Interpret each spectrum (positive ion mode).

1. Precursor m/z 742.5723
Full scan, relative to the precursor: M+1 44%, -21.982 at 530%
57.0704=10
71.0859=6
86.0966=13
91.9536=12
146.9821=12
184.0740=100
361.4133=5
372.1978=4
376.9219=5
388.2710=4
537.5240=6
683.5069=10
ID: Ion C42H81NO7P+, likely [M+H]+ of C42H80NO7P; structure open. Estimated probability 0.95. Retention 12.7 min. Collision energy 27.5.
Assigned peaks: 57.0704 = C4H9+ | 71.0859 = C5H11+ | 86.0966 = C5H12N+ | 184.0740 = C5H15NO4P+ | 537.5240 = C35H69O3+ | 683.5069 = C39H72O7P+ loss of C3H9N

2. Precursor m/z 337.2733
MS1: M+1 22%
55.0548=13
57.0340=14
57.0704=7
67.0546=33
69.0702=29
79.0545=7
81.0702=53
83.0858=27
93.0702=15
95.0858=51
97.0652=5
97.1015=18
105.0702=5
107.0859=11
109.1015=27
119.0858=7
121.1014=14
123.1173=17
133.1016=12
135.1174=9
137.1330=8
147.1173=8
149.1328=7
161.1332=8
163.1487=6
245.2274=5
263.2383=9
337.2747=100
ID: Ion formula C21H37O3+; adduct and structure open. May be an in-source fragment. Estimated probability 1.00. Retention 12.8 min. Collision energy 27.5.
Assigned peaks: 55.0548 = C4H7+ | 57.0340 = C3H5O+ | 57.0704 = C4H9+ | 67.0546 = C5H7+ | 69.0702 = C5H9+ | 79.0545 = C6H7+ | 81.0702 = C6H9+ | 83.0858 = C6H11+ | 93.0702 = C7H9+ | 95.0858 = C7H11+ | 97.0652 = C6H9O+ | 97.1015 = C7H13+ | 105.0702 = C8H9+ | 107.0859 = C8H11+ | 109.1015 = C8H13+ | 119.0858 = C9H11+ | 121.1014 = C9H13+ | 123.1173 = C9H15+ | 133.1016 = C10H13+ | 135.1174 = C10H15+ | 137.1330 = C10H17+ | 147.1173 = C11H15+ loss of C10H22O3 | 149.1328 = C11H17+ loss of C10H20O3 | 161.1332 = C12H17+ loss of C9H20O3 | 163.1487 = C12H19+ loss of C9H18O3 | 245.2274 = C18H29+ loss of C3H8O3 | 263.2383 = C18H31O+ loss of C3H6O2 | 337.2747 = precursor

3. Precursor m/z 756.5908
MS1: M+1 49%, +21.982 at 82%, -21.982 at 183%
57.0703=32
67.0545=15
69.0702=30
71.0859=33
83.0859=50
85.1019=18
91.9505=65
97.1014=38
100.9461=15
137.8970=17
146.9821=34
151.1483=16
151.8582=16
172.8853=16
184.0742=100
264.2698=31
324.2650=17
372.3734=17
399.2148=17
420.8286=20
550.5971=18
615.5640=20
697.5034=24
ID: Ion formula C41H84NNaO7P+; adduct and structure open. This ion alone may not settle the call. Estimated probability 0.91. Retention 13.2 min. Collision energy 27.5.
Assigned peaks: 57.0703 = C4H9+ | 67.0545 = C5H7+ | 69.0702 = C5H9+ | 71.0859 = C5H11+ | 83.0859 = C6H11+ | 85.1019 = C6H13+ | 97.1014 = C7H13+ | 146.9821 = C2H5NaO4P+ | 151.1483 = C11H19+ | 264.2698 = C18H34N+ | 550.5971 = C37H76NO+

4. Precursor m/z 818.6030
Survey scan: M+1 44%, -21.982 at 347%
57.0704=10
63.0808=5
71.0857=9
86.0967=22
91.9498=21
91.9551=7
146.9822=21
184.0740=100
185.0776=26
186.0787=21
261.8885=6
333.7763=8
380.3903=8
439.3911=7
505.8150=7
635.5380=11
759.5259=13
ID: Lipid PC O-40:7 (C48H84NO7P, [M+H]+); chains and positions are not fixed. Estimated probability 0.96. Retention 13.2 min. Collision energy 27.5.
Assigned peaks: 57.0704 = C4H9+ | 71.0857 = C5H11+ | 86.0967 = C5H12N+ | 184.0740 = C5H15NO4P+ | 380.3903 = C25H50NO+

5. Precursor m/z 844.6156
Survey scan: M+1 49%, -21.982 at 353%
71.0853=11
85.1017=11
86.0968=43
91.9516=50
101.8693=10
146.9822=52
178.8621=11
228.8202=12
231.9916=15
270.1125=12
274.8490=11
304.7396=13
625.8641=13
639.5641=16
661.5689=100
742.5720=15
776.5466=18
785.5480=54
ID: Lipid PC O-40:5 (C48H88NO7P, [M+Na]+); chains and positions are not fixed. This ion alone may not settle the call. Estimated probability 0.91. Retention 13.3 min. Collision energy 27.5.
Assigned peaks: 71.0853 = C5H11+ | 85.1017 = C6H13+ | 86.0968 = C5H12N+ | 146.9822 = C2H5NaO4P+ | 785.5480 = C45H79NaO7P+ loss of C3H9N

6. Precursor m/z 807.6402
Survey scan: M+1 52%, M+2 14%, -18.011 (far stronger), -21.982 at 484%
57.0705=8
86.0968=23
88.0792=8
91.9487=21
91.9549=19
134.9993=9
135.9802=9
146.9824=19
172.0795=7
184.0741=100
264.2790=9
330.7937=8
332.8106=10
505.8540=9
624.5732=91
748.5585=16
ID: Ion formula C45H89N2NaO6P+; adduct and structure open. Estimated probability 0.97. Retention 13.7 min. Collision energy 27.5.
Assigned peaks: 57.0705 = C4H9+ | 86.0968 = C5H12N+ | 135.9802 = C2H3NO4P+ | 146.9824 = C2H5NaO4P+ | 748.5585 = C42H80NNaO6P+ loss of C3H9N

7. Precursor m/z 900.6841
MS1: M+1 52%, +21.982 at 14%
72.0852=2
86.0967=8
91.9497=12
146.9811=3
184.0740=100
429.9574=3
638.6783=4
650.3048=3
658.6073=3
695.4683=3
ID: Ion formula C54H95NO7P+; adduct and structure open. Estimated probability 0.93. Retention 14.3 min. Collision energy 27.5.
Assigned peaks: 86.0967 = C5H12N+ | 184.0740 = C5H15NO4P+

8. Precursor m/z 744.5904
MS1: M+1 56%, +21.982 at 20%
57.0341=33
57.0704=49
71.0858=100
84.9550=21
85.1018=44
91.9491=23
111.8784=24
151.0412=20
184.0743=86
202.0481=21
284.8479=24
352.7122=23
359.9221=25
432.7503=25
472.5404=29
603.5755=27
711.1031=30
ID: Ion formula C42H83NO7P+; adduct and structure open. Likely class: Glycerophospholipids. Estimated probability 0.98. Retention 14.4 min. Collision energy 27.5.
Assigned peaks: 57.0341 = C3H5O+ | 57.0704 = C4H9+ | 71.0858 = C5H11+ | 85.1018 = C6H13+ | 184.0743 = C5H15NO4P+ | 202.0481 = C4H13NO6P+ | 603.5755 = C40H75O3+ loss of C2H8NO4P

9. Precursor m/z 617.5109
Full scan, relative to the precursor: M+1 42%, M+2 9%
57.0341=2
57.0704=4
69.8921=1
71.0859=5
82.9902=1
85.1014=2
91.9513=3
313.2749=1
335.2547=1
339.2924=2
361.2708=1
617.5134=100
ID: Ion C37H70NaO5+, likely [M+Na]+ of C37H70O5; structure open. Likely class: Glycerolipids. Estimated probability 0.96. Retention 14.6 min. Collision energy 27.5.
Assigned peaks: 57.0341 = C3H5O+ | 57.0704 = C4H9+ | 71.0859 = C5H11+ | 85.1014 = C6H13+ | 313.2749 = C19H37O3+ | 335.2547 = C19H36NaO3+ | 339.2924 = C21H39O3+ | 361.2708 = C21H38NaO3+ | 617.5134 = precursor

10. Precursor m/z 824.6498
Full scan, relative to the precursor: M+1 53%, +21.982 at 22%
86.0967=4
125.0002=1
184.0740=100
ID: Ion C48H91NO7P+, likely [M+H]+ of C48H90NO7P; structure open. Estimated probability 1.00. Retention 15.0 min. Collision energy 27.5.
Assigned peaks: 184.0740 = C5H15NO4P+

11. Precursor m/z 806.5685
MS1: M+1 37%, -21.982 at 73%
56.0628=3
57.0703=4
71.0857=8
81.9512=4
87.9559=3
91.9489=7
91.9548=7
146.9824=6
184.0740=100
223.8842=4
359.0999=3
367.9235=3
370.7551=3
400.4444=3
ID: Lipid PC 38:6 (C46H80NO8P, [M+H]+); chains and positions are not fixed. Estimated probability 1.00. Retention 15.0 min. Collision energy 27.5.
Assigned peaks: 71.0857 = C5H11+ | 184.0740 = C5H15NO4P+

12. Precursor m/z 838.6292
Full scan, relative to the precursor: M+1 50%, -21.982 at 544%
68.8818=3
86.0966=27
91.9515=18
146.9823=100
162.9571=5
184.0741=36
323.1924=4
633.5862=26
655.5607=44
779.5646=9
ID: Lipid PC 38:1 (C46H90NO8P, [M+Na]+); chains and positions are not fixed. This ion alone may not settle the call. Estimated probability 0.92. Retention 15.3 min. Collision energy 27.5.
Assigned peaks: 86.0966 = C5H12N+ | 146.9823 = C2H5NaO4P+ | 633.5862 = C41H77O4+ | 779.5646 = C43H81NaO8P+ loss of C3H9N

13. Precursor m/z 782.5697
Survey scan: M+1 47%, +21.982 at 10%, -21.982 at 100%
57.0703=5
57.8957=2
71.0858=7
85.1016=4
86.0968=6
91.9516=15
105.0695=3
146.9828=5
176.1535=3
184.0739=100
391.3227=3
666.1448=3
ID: Lipid PC 36:4 (C44H80NO8P, [M+H]+); chains and positions are not fixed. Estimated probability 1.00. Retention 15.5 min. Collision energy 27.5.
Assigned peaks: 57.0703 = C4H9+ | 71.0858 = C5H11+ | 85.1016 = C6H13+ | 86.0968 = C5H12N+ | 184.0739 = C5H15NO4P+

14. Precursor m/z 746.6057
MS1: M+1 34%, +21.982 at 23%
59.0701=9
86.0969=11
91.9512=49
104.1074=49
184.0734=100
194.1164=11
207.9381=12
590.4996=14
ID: ether phosphatidylcholine; PC O-34:1; C42H84NO7P; [M+H]+. Retention 16.0 min. Collision energy 27.5.
Assigned peaks: 86.0969 = C5H12N+ | 104.1074 = C5H14NO+ | 184.0734 = C5H15NO4P+

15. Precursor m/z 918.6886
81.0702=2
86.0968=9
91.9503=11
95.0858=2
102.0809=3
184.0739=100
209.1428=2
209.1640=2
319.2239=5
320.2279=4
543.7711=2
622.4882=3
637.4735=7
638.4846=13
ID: Ion C54H97NO8P+, likely [M+H]+ of C54H96NO8P; structure open. Likely class: Glycerophospholipids. Estimated probability 0.90. Retention 16.7 min. Collision energy 27.5.
Assigned peaks: 86.0968 = C5H12N+ | 184.0739 = C5H15NO4P+

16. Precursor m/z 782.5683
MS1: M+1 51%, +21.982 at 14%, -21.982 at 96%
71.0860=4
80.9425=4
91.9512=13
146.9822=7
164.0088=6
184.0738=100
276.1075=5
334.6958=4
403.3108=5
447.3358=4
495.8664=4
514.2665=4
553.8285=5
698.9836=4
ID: Ion C44H81NO8P+, likely [M+H]+ of C44H80NO8P; structure open. Estimated probability 0.91. Retention 16.7 min. Collision energy 27.5.
Assigned peaks: 184.0738 = C5H15NO4P+

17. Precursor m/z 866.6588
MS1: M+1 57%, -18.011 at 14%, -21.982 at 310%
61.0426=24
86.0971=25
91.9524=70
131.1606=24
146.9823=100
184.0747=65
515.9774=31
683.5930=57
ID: Lipid PC 40:1 (C48H94NO8P, [M+Na]+); chains and positions are not fixed. Estimated probability 0.93. Retention 16.8 min. Collision energy 27.5.
Assigned peaks: 86.0971 = C5H12N+ | 146.9823 = C2H5NaO4P+

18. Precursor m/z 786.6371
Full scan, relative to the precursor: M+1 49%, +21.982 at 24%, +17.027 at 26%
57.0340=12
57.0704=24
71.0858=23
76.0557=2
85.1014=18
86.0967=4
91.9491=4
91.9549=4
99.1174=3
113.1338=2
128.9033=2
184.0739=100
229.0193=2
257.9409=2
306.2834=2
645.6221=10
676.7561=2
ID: Ion formula C45H89NO7P+; adduct and structure open. Estimated probability 0.97. Retention 16.9 min. Collision energy 27.5.
Assigned peaks: 57.0340 = C3H5O+ | 57.0704 = C4H9+ | 71.0858 = C5H11+ | 85.1014 = C6H13+ | 86.0967 = C5H12N+ | 184.0739 = C5H15NO4P+ | 645.6221 = C43H81O3+ loss of C2H8NO4P

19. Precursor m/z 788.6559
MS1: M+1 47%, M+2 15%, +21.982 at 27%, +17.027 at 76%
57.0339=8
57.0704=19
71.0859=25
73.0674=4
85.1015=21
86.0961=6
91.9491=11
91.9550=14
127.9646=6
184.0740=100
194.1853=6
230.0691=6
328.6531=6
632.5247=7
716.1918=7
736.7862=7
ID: [M+H]+ of PC O-37:1, C45H90NO7P (rule-based lipid annotation). Only the total of carbons and double bonds is known. Retention 17.8 min. Collision energy 27.5.
Assigned peaks: 57.0339 = C3H5O+ | 57.0704 = C4H9+ | 71.0859 = C5H11+ | 85.1015 = C6H13+ | 86.0961 = C5H12N+ | 184.0740 = C5H15NO4P+

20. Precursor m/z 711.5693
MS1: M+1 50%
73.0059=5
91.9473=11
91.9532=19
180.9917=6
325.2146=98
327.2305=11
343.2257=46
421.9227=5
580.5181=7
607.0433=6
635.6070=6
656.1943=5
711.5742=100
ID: Not annotated. Retention 18.1 min. Collision energy 27.5.

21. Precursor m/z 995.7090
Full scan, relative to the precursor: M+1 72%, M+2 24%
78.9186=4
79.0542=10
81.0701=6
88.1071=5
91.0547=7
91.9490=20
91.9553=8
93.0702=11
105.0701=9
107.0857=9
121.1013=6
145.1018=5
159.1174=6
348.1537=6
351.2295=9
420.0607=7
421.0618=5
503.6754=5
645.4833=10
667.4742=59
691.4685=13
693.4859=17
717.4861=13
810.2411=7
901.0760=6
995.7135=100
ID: Best ion formula, uncertain: C65H96NaO6+. Retention 18.2 min. Collision energy 27.5.
Assigned peaks: 79.0542 = C6H7+ | 81.0701 = C6H9+ | 91.0547 = C7H7+ | 93.0702 = C7H9+ | 105.0701 = C8H9+ | 107.0857 = C8H11+ | 121.1013 = C9H13+ | 145.1018 = C11H13+ | 159.1174 = C12H15+ | 351.2295 = C22H32NaO2+ | 645.4833 = C41H66NaO4+ | 691.4685 = C45H64NaO4+ | 995.7135 = precursor

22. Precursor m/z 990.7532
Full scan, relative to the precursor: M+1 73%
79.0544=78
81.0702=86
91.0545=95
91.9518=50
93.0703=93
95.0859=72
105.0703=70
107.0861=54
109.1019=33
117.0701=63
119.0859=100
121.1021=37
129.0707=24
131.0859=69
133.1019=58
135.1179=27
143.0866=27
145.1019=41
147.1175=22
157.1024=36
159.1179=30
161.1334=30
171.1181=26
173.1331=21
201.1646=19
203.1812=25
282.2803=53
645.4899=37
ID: Ion formula C65H100NO6+; adduct and structure open. Estimated probability 0.99. Retention 18.3 min. Collision energy 27.5.
Assigned peaks: 79.0544 = C6H7+ | 81.0702 = C6H9+ | 91.0545 = C7H7+ | 93.0703 = C7H9+ | 95.0859 = C7H11+ | 105.0703 = C8H9+ | 107.0861 = C8H11+ | 109.1019 = C8H13+ | 117.0701 = C9H9+ | 119.0859 = C9H11+ | 121.1021 = C9H13+ | 129.0707 = C10H9+ | 131.0859 = C10H11+ | 133.1019 = C10H13+ | 135.1179 = C10H15+ | 143.0866 = C11H11+ | 145.1019 = C11H13+ | 147.1175 = C11H15+ | 157.1024 = C12H13+ | 159.1179 = C12H15+ | 161.1334 = C12H17+ | 171.1181 = C13H15+ | 173.1331 = C13H17+ | 201.1646 = C15H21+ | 203.1812 = C15H23+ | 282.2803 = C18H36NO+ | 645.4899 = C43H65O4+

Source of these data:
Source: Mus musculus
Instrument: Thermo Q Exactive Orbitrap
Study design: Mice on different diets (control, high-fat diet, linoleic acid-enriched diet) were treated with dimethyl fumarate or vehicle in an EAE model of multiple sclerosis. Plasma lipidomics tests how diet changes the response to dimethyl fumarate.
Run details: medium: control diet; material: blood plasma; treatment: vehicle; sample source: Plasma; diet: ctrl
Study: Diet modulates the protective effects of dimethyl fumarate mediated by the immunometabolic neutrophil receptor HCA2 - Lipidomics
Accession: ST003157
